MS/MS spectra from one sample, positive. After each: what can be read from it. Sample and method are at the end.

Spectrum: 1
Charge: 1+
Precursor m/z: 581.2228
	107.088 | 658
	135.118 | 1938 <C10H15+>
	137.134 | 411
	153.127 | 10000 <C10H17O+>
	154.128 | 1175
	163.039 | 5840 <C9H7O3+>
	164.041 | 752
	179.068 | 423
	189.056 | 564
	204.055 | 446
	207.068 | 611
	227.072 | 446
	229.082 | 540
	270.890 | 399
	271.054 | 823
	297.145 | 3125 <C19H21O3+>
	298.153 | 411
	300.155 | 399
	301.166 | 505 <C15H25O6+>
	302.078 | 446
	313.121 | 458 <C22H17O2+>
	315.162 | 2256 <C12H27O9+>
	316.167 | 1022
	331.184 | 446
	333.170 | 1199 <C19H25O5+>
	334.170 | 470
	337.108 | 975
	349.139 | 517
	350.145 | 587
	383.168 | 493 <C19H27O8+>
	395.096 | 493 <C18H19O10+>
	534.159 | 458
	545.194 | 1105
	565.142 | 411
	578.225 | 529
	579.139 | 411
$$$$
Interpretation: C28H37O13+; most likely C28H36O13 as [M+H]+. No structure assigned. Estimated probability 0.92. Elutes at 4.1 min.

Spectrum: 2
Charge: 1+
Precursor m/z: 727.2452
	85.028 | 1259 <C4H5O2+>
	111.042 | 465
	129.054 | 2356 <C6H9O3+>
	147.064 | 2181 <C6H11O4+>
	153.017 | 1542 <C7H5O4+>
	163.052 | 400
	165.018 | 436 <C8H5O4+>
	171.028 | 400 <C7H7O5+>
	177.058 | 385
	178.053 | 414
	195.029 | 662 <C9H7O5+>
	196.098 | 385
	201.075 | 385
	207.065 | 1600 <C11H11O4+>
	219.024 | 378
	239.093 | 1127
	263.052 | 407 <C13H11O6+>
	271.057 | 429 <C15H11O5+>
	273.074 | 10000 <C15H13O5+>
	274.077 | 1702
	275.112 | 909 <C12H19O7+>
	285.084 | 589
	293.118 | 1505 <C19H17O3+>
	315.092 | 756 <C10H19O11+>
	339.085 | 458 <C19H15O6+>
	368.080 | 378
	369.116 | 640 <C17H21O9+>
	401.119 | 815 <C21H21O8+>
	417.116 | 516 <C21H21O9+>
	419.136 | 3149
	420.139 | 604
	435.132 | 764 <C14H27O15+>
	461.142 | 495 <C23H25O10+>
	581.194 | 575
	692.208 | 378
	725.284 | 458
$$$$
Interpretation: C33H43O18+; most likely C33H42O18 as [M+H]+. No structure assigned. Class: Flavonoids. Estimated probability 0.96. Elutes at 2.6 min.
Possible structures for C33H42O18 [M+H]+ (probability): Naringin 6''-rhamnoside, CC1OC(OCC2OC(Oc3cc(O)c4c(c3)OC(c3ccc(O)cc3)CC4=O)C(OC3OC(C)C(O)C(O)C3O)C(O)C2O)C(O)C(O)C1O 0.16 | CC1OC(OC2C(OC3C(Oc4cc(O)c5c(c4)OC(c4ccc(O)cc4)CC5=O)OC(CO)C(O)C3O)OC(C)C(O)C2O)C(O)C(O)C1O (in silico) 0.04 | other 0.80

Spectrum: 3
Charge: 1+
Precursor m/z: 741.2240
	85.028 | 266
	111.041 | 273
	129.058 | 352
	153.019 | 554 <C7H5O4+>
	153.127 | 259
	207.066 | 561 <C11H11O4+>
	259.104 | 280
	271.059 | 10000 <C15H11O5+>
	272.061 | 1603
	273.074 | 2286 <C15H13O5+>
	273.121 | 230
	274.080 | 331
	293.046 | 244
	341.112 | 230
	356.129 | 230
	357.114 | 726
	358.121 | 237
	375.125 | 230
	387.098 | 403 <C27H15O3+>
	389.129 | 252
	407.138 | 439 <C13H27O14+>
	409.175 | 338
	419.119 | 273
	431.113 | 331
	433.114 | 4126 <C21H21O10+>
	434.121 | 942
	435.126 | 892 <C21H23O10+>
	489.088 | 266
	594.218 | 280
	595.162 | 2207 <C27H31O15+>
	596.166 | 733
	614.188 | 259
	673.206 | 431
	738.259 | 237
	739.289 | 288
	741.221 | 3179 <C33H41O19+ precursor>
$$$$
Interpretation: The ion is C33H41O19+. Class: Flavonoids. Estimated probability 1.00. Elutes at 2.1 min.
Possible structures for C33H41O19 [M]+ (probability): Pelargonidin 3-robinobioside-5-glucoside, CC1OC(OCC2OC(Oc3cc4c(OC5OC(CO)C(O)C(O)C5O)cc(O)cc4[o+]c3-c3ccc(O)cc3)C(O)C(O)C2O)C(O)C(O)C1O 0.10 | CC1OC(OCC2OC(Oc3cc4c(O)cc(OC5OC(CO)C(O)C(O)C5O)cc4[o+]c3-c3ccc(O)cc3)C(O)C(O)C2O)C(O)C(O)C1O 0.03 | other 0.87

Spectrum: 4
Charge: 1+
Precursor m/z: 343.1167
	98.134 | 161
	135.045 | 257 <C8H7O2+>
	153.019 | 161 <C7H5O4+>
	159.042 | 180 <C10H7O2+>
	181.013 | 264 <C8H5O5+>
	185.043 | 225 <C8H9O5+>
	185.128 | 186
	243.047 | 186
	256.080 | 161
	257.087 | 161
	266.111 | 212
	267.062 | 289
	280.067 | 321
	281.076 | 745
	282.091 | 591
	283.044 | 231
	284.934 | 180
	285.077 | 726 <C16H13O5+ loss of C3H6O>
	287.087 | 212
	299.015 | 193
	299.093 | 861 <C17H15O5+ loss of C2H4O>
	300.291 | 167
	309.077 | 508 <C18H13O5+ loss of CH6O>
	309.942 | 199
	310.080 | 276
	311.085 | 193
	313.070 | 2024 <C17H13O6+ loss of C2H6>
	314.069 | 668
	314.218 | 225
	315.080 | 161
	327.084 | 810 <C18H15O6+ loss of CH4>
	328.093 | 668
	332.215 | 186
	338.882 | 173
	339.093 | 315
	343.117 | 10000 <C19H19O6+ precursor>
$$$$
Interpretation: C19H19O6+; most likely C19H18O6 as [M+H]+. No structure assigned. Estimated probability 0.90. Elutes at 5.3 min.

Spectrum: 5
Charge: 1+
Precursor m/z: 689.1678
	85.028 | 1040 <C4H5O2+>
	129.054 | 1104 <C6H9O3+>
	147.064 | 627 <C6H11O4+>
	153.018 | 660 <C7H5O4+>
	169.047 | 184 <C6H10NaO4+>
	175.001 | 242
	203.021 | 173
	273.075 | 1338
	274.080 | 307
	295.005 | 178 <C10H8NaO9+>
	295.057 | 2581 <C15H12NaO5+>
	296.063 | 582
	329.036 | 275
	331.099 | 251
	347.042 | 768
	355.105 | 264
	365.053 | 622
	371.044 | 255
	373.114 | 435 <C16H21O10+>
	379.055 | 267
	389.052 | 411
	417.101 | 947
	418.111 | 253
	473.071 | 302
	499.125 | 356
	525.118 | 175
	540.105 | 213
	540.603 | 193
	551.105 | 273
	603.169 | 329
	613.128 | 242
	613.635 | 215
	637.148 | 202
	645.177 | 677 <C29H34NaO15+ loss of CO2>
	646.180 | 313
	689.170 | 10000 <C30H34NaO17+ precursor>
$$$$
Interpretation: C30H34NaO17+; most likely C30H34O17 as [M+Na]+. No structure assigned. Class: Flavonoids. Estimated probability 0.97. Elutes at 3.1 min.
Possible structures for C30H34O17 [M+Na]+ (probability): 6''-O-Malonylnaringin, CC1OC(OC2C(Oc3cc(O)c4c(c3)OC(c3ccc(O)cc3)CC4=O)OC(COC(=O)CC(=O)O)C(O)C2O)C(O)C(O)C1O 0.44 | other 0.56

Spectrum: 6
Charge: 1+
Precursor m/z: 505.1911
	86.057 | 215
	105.019 | 226
	119.050 | 358
	147.040 | 820
	157.042 | 335
	163.039 | 335
	175.039 | 3723 <C10H7O3+>
	177.052 | 341
	179.068 | 429 <C10H11O3+>
	207.065 | 10000 <C11H11O4+>
	208.066 | 1150
	212.069 | 258
	225.088 | 209
	229.083 | 204
	242.115 | 506
	281.077 | 506
	343.144 | 247
	351.115 | 286
	369.121 | 1001 <C17H21O9+>
	502.236 | 550
	503.156 | 308
	503.211 | 380
$$$$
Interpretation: C22H33O13+; most likely C22H32O13 as [M+H]+. No structure assigned. Estimated probability 0.94. Elutes at 2.2 min.
Possible structures for C22H32O13 [M+H]+ (probability): COc1cc(C=CC(=O)OCC2OC(OCC(O)C(C)(O)CO)C(O)C(O)C2O)cc(OC)c1O 0.25 | COc1cc(C=CC(=O)OCC2OC(OCC(C)(O)C(O)CO)C(O)C(O)C2O)cc(OC)c1O 0.10 | other 0.65

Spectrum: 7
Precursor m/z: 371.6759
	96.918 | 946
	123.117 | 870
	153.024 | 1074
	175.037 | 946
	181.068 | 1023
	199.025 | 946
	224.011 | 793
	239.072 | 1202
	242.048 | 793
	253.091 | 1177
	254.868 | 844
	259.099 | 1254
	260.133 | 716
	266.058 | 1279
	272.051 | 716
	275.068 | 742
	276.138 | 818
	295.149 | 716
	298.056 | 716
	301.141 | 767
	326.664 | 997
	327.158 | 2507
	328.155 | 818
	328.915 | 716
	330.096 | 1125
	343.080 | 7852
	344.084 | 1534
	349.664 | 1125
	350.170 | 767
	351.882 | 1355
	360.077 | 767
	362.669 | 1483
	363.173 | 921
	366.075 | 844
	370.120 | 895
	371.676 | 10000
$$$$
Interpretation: No confident match or formula. Elutes at 4.5 min.

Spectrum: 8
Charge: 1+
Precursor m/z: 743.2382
	85.027 | 1078 <C4H5O2+>
	129.055 | 649 <C6H9O3+>
	145.049 | 299
	147.043 | 293
	147.066 | 895 <C6H11O4+>
	153.017 | 1107 <C7H5O4+>
	195.029 | 693 <C9H7O5+>
	219.031 | 293
	263.058 | 278
	271.058 | 588 <C15H11O5+>
	273.074 | 10000 <C15H13O5+>
	274.080 | 1835
	297.073 | 403 <C17H13O5+>
	315.085 | 403 <C17H15O6+>
	357.118 | 356
	383.113 | 557 <C21H19O7+>
	401.122 | 484 <C21H21O8+>
	409.101 | 368
	417.122 | 212
	419.134 | 756 <C21H23O9+>
	435.128 | 1154 <C21H23O10+>
	436.132 | 409
	467.145 | 226
	563.184 | 229
	581.181 | 1246 <C27H33O14+>
	582.191 | 223
	741.217 | 296
$$$$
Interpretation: C33H43O19+; most likely C33H42O19 as [M+H]+. No structure assigned. Class: Flavonoids. Estimated probability 0.97. Elutes at 2.2 min.

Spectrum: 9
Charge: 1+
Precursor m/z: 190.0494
	89.036 | 677
	121.013 | 608
	124.998 | 537
	143.991 | 350
	144.046 | 1238 <C9H6NO+ loss of CH2O2>
	147.062 | 608
	160.022 | 677
	162.055 | 9463 <C9H8NO2+ loss of CO>
	164.026 | 771
	166.986 | 397
	171.858 | 280
	172.088 | 677
	177.042 | 795
	185.062 | 397
	188.032 | 397
	190.049 | 10000 <C10H8NO3+ precursor>
$$$$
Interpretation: C10H8NO3+; most likely C10H7NO3 as [M+H]+. No structure assigned. Estimated probability 0.96. Elutes at 1.6 min.
Possible structures for C10H7NO3 [M+H]+ (probability): Kynurenic acid, O=C(O)c1cc(=O)c2ccccc2[nH]1 0.22 | 8-hydroxy-2-quinolinecarboxylic acid, O=C(O)c1ccc2cccc(O)c2n1 0.07 | other 0.71

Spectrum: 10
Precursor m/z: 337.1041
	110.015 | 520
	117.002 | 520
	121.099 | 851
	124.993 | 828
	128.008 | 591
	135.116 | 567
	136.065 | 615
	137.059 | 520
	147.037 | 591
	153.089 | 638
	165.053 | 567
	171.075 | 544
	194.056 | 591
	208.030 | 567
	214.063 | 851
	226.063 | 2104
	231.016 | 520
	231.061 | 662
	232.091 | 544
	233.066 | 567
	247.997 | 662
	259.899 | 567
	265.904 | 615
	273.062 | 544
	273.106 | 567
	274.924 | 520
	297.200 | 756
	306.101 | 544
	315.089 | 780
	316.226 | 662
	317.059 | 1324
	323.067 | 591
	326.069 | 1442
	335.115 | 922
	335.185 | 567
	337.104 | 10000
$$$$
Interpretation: Unknown. Elutes at 2.3 min.

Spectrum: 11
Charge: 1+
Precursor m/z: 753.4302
	115.086 | 303 <C5H11N2O+>
	138.127 | 159 <C9H16N+>
	197.127 | 173
	198.124 | 690 <C9H16N3O2+>
	214.154 | 194 <C10H20N3O2+>
	217.135 | 865 <C13H17N2O+>
	226.118 | 3599 <C10H16N3O3+>
	227.119 | 361
	243.146 | 199 <C10H19N4O3+>
	245.129 | 518 <C14H17N2O2+>
	283.141 | 284
	339.205 | 1059
	340.204 | 281
	359.204 | 271
	373.187 | 173
	379.193 | 215
	396.226 | 2025
	397.224 | 491
	442.241 | 191
	470.241 | 704
	481.309 | 722
	482.317 | 199
	492.276 | 202
	509.312 | 1426
	510.311 | 226
	529.351 | 170
	583.327 | 345
	606.375 | 175
	611.341 | 181 <C33H47N4O7+>
	612.350 | 643
	640.348 | 1054
	641.351 | 242
	642.345 | 218 <C33H48N5O8+>
	725.443 | 403
	726.440 | 188
	753.430 | 10000 <C38H57N8O8+ precursor>
$$$$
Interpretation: C38H57N8O8+; most likely C38H56N8O8 as [M+H]+. No structure assigned. Class: Carboxylic acids and derivatives. Estimated probability 0.96. Elutes at 4.5 min.

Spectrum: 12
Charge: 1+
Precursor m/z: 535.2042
	112.035 | 205
	119.048 | 241
	123.114 | 293
	147.044 | 534 <C9H7O2+>
	171.050 | 270
	175.039 | 1814 <C10H7O3+>
	176.043 | 317
	177.055 | 399
	179.057 | 282
	192.035 | 246
	198.028 | 258
	206.086 | 223
	207.065 | 10000 <C11H11O4+>
	208.071 | 2084
	209.159 | 223
	229.105 | 211
	245.102 | 241
	259.051 | 217
	259.090 | 376
	296.043 | 217
	328.058 | 211
	337.109 | 358
	351.107 | 581
	369.122 | 956
	410.139 | 217
	411.131 | 241
	532.171 | 399
	533.223 | 446
$$$$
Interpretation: C23H35O14+; most likely C23H34O14 as [M+H]+. No structure assigned. Estimated probability 0.95. Elutes at 2.1 min.
Possible structures for C23H34O14 [M+H]+ (probability): COc1cc(C=CC(=O)OCC2OC(OCC(O)C(O)C(O)C(C)O)C(O)C(O)C2O)cc(OC)c1O (in silico) 0.20 | other 0.80

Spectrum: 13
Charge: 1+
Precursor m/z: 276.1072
	83.050 | 339
	84.081 | 814 <C5H10N+>
	85.065 | 587 <C5H9O+>
	87.003 | 316
	102.090 | 1141 <C5H12NO+>
	112.075 | 825 <C6H10NO+>
	117.032 | 542
	120.075 | 441
	126.095 | 373
	130.084 | 644
	144.101 | 10000 <C7H14NO2+>
	145.010 | 305
	145.103 | 576
	148.087 | 656
	172.100 | 938
	177.052 | 791
	190.108 | 3186 <C8H16NO4+ loss of C3H2O3>
	191.111 | 576
	192.023 | 316
	198.072 | 463
	203.068 | 328
	204.133 | 508
	216.083 | 328
	219.143 | 475
	229.082 | 633
	230.100 | 599 <C10H16NO5+ loss of CH2O2>
	234.096 | 859 <C9H16NO6+ loss of C2H2O>
	234.979 | 621
	240.087 | 339
	243.041 | 429
	252.051 | 362
	258.097 | 678 <C11H16NO6+ loss of H2O>
	259.104 | 531
	267.001 | 656
	270.034 | 475
	276.108 | 7129 <C11H18NO7+ precursor>
$$$$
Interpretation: C11H18NO7+; most likely C11H17NO7 as [M+H]+. No structure assigned. Estimated probability 0.93. Elutes at 1.5 min.

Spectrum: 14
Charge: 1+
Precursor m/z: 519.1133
	107.088 | 237
	109.094 | 228
	147.042 | 215
	147.122 | 302
	159.110 | 202
	177.052 | 207
	200.037 | 207
	207.067 | 1029
	219.182 | 293
	271.059 | 10000 <C15H11O5+>
	272.066 | 1895
	273.061 | 362
	337.105 | 202
	433.118 | 289
	438.163 | 202
	507.509 | 258
	519.116 | 3450 <C24H23O13+ precursor>
$$$$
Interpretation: The ion is C24H23O13+. Estimated probability 0.97. Elutes at 3.2 min.

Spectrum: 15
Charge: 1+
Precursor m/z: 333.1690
	81.068 | 297
	93.069 | 414 <C7H9+>
	107.084 | 594 <C8H11+>
	119.047 | 244
	135.116 | 3047 <C10H15+>
	136.120 | 275
	149.059 | 220
	153.127 | 6133 <C10H17O+>
	154.130 | 400
	163.038 | 10000 <C9H7O3+>
	164.041 | 905
	189.055 | 326
	199.040 | 321
	201.053 | 292
	213.058 | 367
	215.066 | 206
	297.148 | 1765 <C19H21O3+ loss of 2 H2O>
$$$$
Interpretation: The ion is C19H25O5+. Estimated probability 1.00. Elutes at 4.4 min.

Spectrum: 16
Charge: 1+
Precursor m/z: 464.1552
	181.049 | 237
	201.149 | 219
	229.084 | 284
	241.075 | 349
	242.068 | 213
	245.044 | 248
	247.060 | 231
	265.222 | 213
	269.069 | 1082
	273.079 | 231
	287.039 | 260
	287.077 | 2271 <C12H15O8+>
	288.083 | 313
	301.076 | 378
	302.102 | 10000 <C16H16NO5+>
	302.203 | 219
	303.107 | 1218
	325.131 | 213
	376.232 | 213
	381.168 | 201
	383.670 | 201
	389.093 | 207
	425.178 | 290
	462.260 | 455
	464.155 | 9023 <C22H26NO10+ precursor>
$$$$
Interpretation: C22H26NO10+; most likely C22H25NO10 as [M+H]+. No structure assigned. Class: Quinolines and derivatives. Estimated probability 0.94. Elutes at 3.1 min.

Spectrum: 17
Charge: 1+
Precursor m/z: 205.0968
	118.065 | 397
	132.081 | 300
	142.067 | 211
	144.081 | 820 <C10H10N+ loss of CH3NO2>
	146.060 | 2441 <C9H8NO+ loss of C2H5NO>
	147.063 | 219
	159.090 | 563
	170.061 | 303
	188.070 | 10000 <C11H10NO2+ loss of NH3>
	189.074 | 1558
	205.097 | 2805 <C11H13N2O2+ precursor>
$$$$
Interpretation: The ion is C11H13N2O2+. Class: Indoles and derivatives. Estimated probability 1.00. Elutes at 1.4 min.

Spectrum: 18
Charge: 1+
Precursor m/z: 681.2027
	85.027 | 688 <C4H5O2+>
	105.018 | 296
	111.044 | 261
	127.039 | 889 <C6H7O3+>
	129.055 | 748 <C6H9O3+>
	145.047 | 352
	147.033 | 226
	147.069 | 327
	153.017 | 3999 <C7H5O4+>
	154.023 | 296
	159.028 | 236
	161.059 | 552 <C10H9O2+>
	162.059 | 397
	171.028 | 432 <C7H7O5+>
	175.039 | 407 <C10H7O3+>
	189.040 | 593 <C7H9O6+>
	193.049 | 276
	232.057 | 281
	237.073 | 352
	249.062 | 341
	255.089 | 337
	273.064 | 407
	285.075 | 2240 <C16H13O5+>
	286.083 | 357
	287.091 | 10000 <C16H15O5+>
	288.093 | 1215
	305.088 | 261
	353.157 | 301
	355.129 | 246
	377.103 | 261
	389.146 | 341
	535.149 | 1477
	540.192 | 316
	547.143 | 311
	678.302 | 311
	679.193 | 974
$$$$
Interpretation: C31H37O17+; most likely C31H36O17 as [M+H]+. No structure assigned. Class: Flavonoids. Estimated probability 0.96. Elutes at 3.9 min.
Possible structures for C31H36O17 [M+H]+ (probability): COc1ccc(C2CC(=O)c3c(O)cc(OC4OC(COC(=O)CC(=O)O)C(O)C(O)C4OC4OC(C)C(O)C(O)C4O)cc3O2)cc1 (in silico) 0.14 | other 0.86

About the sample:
Organism: Citrus sinensis
Mass spectrometer: maXis 4G
Study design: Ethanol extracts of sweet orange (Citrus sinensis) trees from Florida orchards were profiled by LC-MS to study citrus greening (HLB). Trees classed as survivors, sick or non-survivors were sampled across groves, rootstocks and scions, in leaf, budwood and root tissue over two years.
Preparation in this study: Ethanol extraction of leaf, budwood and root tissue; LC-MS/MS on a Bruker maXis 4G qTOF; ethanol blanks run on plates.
Sample: genotype: rootstock 897 (Cleo x Flying Dragon Trifoliate); strain: Ruby Red scion; health: Survivor; setting: orchard grove; material: Leaf; disease rating: 2; extract: ethanol
Dataset: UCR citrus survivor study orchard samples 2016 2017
Tags: citrus, HLB, greening, leaf, orange, orchard
